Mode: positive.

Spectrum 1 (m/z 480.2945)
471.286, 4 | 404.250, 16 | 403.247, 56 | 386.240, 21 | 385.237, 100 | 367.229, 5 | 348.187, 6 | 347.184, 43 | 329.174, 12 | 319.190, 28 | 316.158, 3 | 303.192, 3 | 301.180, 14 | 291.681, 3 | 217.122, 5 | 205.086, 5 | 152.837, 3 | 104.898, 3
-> Ion C26H42NO7+, likely [M+NH4]+ of C26H38O7; structure open. Observed at 593 s.
Structure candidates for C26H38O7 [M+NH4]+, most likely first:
  COc1cc(OC)c2c(c1)C(CCCCCCCCCC(=O)CCC(C)OC(C)=O)OC2=O (in silico), p=0.11
  CJ-13, COc1cc(OC)c2c(c1)C(CCCCCCCCCC(CCC(C)=O)OC(C)=O)OC2=O, p=0.05
  other, p=0.84
Peaks:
  205.086 C12H13O3+
  217.122 C14H17O2+
  301.180 C19H25O3+
  319.190 C19H27O4+
  347.184 C20H27O5+
  385.237 C24H33O4+ (C2H9NO3 lost)
  403.247 C24H35O5+ (C2H7NO2 lost)

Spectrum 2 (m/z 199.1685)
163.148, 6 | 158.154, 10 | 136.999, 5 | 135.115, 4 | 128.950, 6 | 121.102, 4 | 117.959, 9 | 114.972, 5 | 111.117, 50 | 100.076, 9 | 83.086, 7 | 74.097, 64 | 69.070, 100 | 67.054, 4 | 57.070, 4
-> Ion C12H23O2+, likely [M+H]+ of C12H22O2; structure open. Observed at 604 s.
Peaks:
  67.054 C5H7+
  69.070 C5H9+
  83.086 C6H11+
  111.117 C8H15+ (C4H8O2 lost)
  121.102 C9H13+ (C3H10O2 lost)
  163.148 C12H19+ (2 H2O lost)

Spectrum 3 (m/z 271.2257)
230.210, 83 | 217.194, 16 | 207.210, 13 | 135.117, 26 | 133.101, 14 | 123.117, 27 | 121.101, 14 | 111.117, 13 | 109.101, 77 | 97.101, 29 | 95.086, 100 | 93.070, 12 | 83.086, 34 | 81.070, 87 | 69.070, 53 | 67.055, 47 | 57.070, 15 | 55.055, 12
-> The ion is C16H31O3+. Observed at 603 s.
Peaks:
  55.055 C4H7+
  57.070 C4H9+
  67.055 C5H7+
  69.070 C5H9+
  81.070 C6H9+
  83.086 C6H11+
  93.070 C7H9+
  95.086 C7H11+
  97.101 C7H13+
  109.101 C8H13+
  111.117 C8H15+
  121.101 C9H13+
  123.117 C9H15+
  133.101 C10H13+
  135.117 C10H15+
  207.210 C15H27+ (CH2O2 + H2O lost)
  217.194 C16H25+ (3 H2O lost)

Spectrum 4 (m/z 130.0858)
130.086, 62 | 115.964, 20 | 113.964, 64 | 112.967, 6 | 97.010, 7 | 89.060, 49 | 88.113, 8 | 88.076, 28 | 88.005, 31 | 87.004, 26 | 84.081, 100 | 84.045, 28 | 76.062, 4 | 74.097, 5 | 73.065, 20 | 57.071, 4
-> The ion is C6H12NO2+. Observed at 598 s.
Peaks:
  73.065 C4H9O+ (C2H3NO lost)
  74.097 C4H12N+ (C2O2 lost)
  84.045 C4H6NO+ (C2H6O lost)
  84.081 C5H10N+ (CH2O2 lost)
  88.076 C4H10NO+ (C2H2O lost)
  89.060 C4H9O2+ (C2H3N lost)
  130.086 C6H12NO2+ (precursor)

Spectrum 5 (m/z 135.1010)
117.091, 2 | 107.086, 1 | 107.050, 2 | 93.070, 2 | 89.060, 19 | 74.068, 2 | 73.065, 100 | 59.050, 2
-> The ion is C6H15O3+. Observed at 598 s.
Peaks:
  73.065 C4H9O+ (C2H6O2 lost)
  89.060 C4H9O2+ (C2H6O lost)

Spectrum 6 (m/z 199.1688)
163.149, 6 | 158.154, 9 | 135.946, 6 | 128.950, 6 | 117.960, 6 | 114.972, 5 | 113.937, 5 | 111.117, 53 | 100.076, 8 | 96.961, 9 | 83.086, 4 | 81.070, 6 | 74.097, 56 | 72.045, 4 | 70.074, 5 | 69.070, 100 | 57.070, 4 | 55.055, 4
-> Ion C12H23O2+, likely [M+H]+ of C12H22O2; structure open. Observed at 593 s.
Peaks:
  69.070 C5H9+
  81.070 C6H9+
  83.086 C6H11+
  111.117 C8H15+ (C4H8O2 lost)
  163.149 C12H19+ (2 H2O lost)

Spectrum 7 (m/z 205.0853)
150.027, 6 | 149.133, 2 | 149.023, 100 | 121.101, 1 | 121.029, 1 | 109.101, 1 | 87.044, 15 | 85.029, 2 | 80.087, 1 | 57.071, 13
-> The ion is C12H13O3+. Observed at 600 s.
Peaks:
  57.071 C4H9+
  87.044 C4H7O2+
  149.023 C8H5O3+ (C4H8 lost)

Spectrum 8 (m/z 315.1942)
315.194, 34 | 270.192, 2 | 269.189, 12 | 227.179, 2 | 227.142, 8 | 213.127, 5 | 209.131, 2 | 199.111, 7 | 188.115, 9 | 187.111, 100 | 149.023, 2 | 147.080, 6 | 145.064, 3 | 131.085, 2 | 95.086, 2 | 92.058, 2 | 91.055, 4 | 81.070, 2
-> [M+H]+, C20H26O3, CC(C)c1ccc2c(c1)C(=O)CC1C(C)(C(=O)O)CCCC21C, 1,4a-dimethyl-9-oxo-7-propan-2-yl-3,4,10,10a-tetrahydro-2H-phenanthrene-1-carboxylic acid [level 2]. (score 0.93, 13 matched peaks). Observed at 597 s.
Peaks:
  131.085 C10H11+
  145.064 C10H9O+
  147.080 C10H11O+
  187.111 C13H15O+
  199.111 C14H15O+
  209.131 C16H17+
  213.127 C15H17O+
  227.142 C16H19O+ (C4H8O2 lost)
  227.179 C17H23+ (C3H4O3 lost)
  269.189 C19H25O+ (CH2O2 lost)
  315.194 C20H27O3+ (precursor)

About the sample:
Listed for the study as a whole: Bacteria, Fungi
Acquired on: Q Exactive Plus
Setting: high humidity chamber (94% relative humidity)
Material: building material coupon swab
Title: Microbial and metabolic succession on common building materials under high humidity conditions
